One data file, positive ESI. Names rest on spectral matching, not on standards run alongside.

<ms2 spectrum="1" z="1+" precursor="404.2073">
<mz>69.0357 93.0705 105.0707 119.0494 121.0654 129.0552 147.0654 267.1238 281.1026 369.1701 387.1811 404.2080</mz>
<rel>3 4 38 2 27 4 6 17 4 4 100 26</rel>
<label>"" "" "C8H9+" "" "C8H9O+" "C6H9O3+" "C6H11O4+" "C14H19O5+" "" "" "C22H27O6+ (loss of NH3)" "precursor"</label>
</ms2>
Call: Likely formula C22H26O6 ([M+NH4]+, ion C22H30NO6+). Estimated probability 0.99. Observed at 0.7 min.
Candidates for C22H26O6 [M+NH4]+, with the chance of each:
Cc1ccc(C2OC3COC(c4ccc(C)cc4)OC3C(C(O)CO)O2)cc1: 0.47
Cc1cccc(C2OC3COC(c4cccc(C)c4)OC3C(C(O)CO)O2)c1: 0.06
Cc1ccccc1C1OC2COC(c3ccccc3C)OC2C(C(O)CO)O1: 0.05
Cc1ccc(C2OCC(C3OC(c4ccc(C)cc4)OC3C(O)CO)O2)cc1: 0.04
other: 0.38

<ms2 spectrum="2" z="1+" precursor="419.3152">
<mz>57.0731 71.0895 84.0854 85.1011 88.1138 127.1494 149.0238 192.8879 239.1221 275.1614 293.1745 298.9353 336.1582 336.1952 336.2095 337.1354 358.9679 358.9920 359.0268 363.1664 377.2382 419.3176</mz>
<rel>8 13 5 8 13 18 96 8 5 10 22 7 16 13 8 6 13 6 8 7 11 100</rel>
<label>"" "" "" "C6H13+" "" "" "C8H5O3+" "" "" "" "C17H25O4+" "" "" "" "" "" "" "" "" "" "" "precursor"</label>
</ms2>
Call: The ion is C26H43O4+. Estimated probability 1.00. Observed at 1.1 min.
Candidates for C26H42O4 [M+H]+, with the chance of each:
Diisononyl phthalate, CC(C)CCCCCCOC(=O)c1ccccc1C(=O)OCCCCCCC(C)C: 0.22
bis(4,5-dimethylheptyl) benzene-1,2-dicarboxylate, CCC(C)C(C)CCCOC(=O)c1ccccc1C(=O)OCCCC(C)C(C)CC: 0.08
bis(3,4,4-trimethylhexyl) benzene-1,2-dicarboxylate, CCC(C)(C)C(C)CCOC(=O)c1ccccc1C(=O)OCCC(C)C(C)(C)CC: 0.07
CCCCC(C)CCCOC(=O)c1ccccc1C(=O)OCCCCCCC(C)C: 0.06
other: 0.57

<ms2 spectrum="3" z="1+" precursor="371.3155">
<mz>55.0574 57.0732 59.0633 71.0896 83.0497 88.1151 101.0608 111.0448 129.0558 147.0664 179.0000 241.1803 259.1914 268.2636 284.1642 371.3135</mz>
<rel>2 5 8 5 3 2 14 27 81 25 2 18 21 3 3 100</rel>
<label>"" "" "" "" "C5H7O+" "" "C5H9O2+" "C6H7O2+" "C6H9O3+" "" "" "C14H25O3+ from *C(=O)CCCCC(=O)OCC(CC)CCCC" "C14H27O4+ from *OC(=O)CCCCC(=O)OCC(CC)CCCC" "" "" "precursor"</label>
</ms2>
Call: Putatively Di(2-ethylhexyl) adipate (C22H42O4, [M+H]+): CCCCC(CC)COC(=O)CCCCC(=O)OCC(CC)CCCC. Compound class: Fatty Acyls. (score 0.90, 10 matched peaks). Observed at 3.2 min.

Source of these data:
Material: lipid standards
Run type: standard
Method: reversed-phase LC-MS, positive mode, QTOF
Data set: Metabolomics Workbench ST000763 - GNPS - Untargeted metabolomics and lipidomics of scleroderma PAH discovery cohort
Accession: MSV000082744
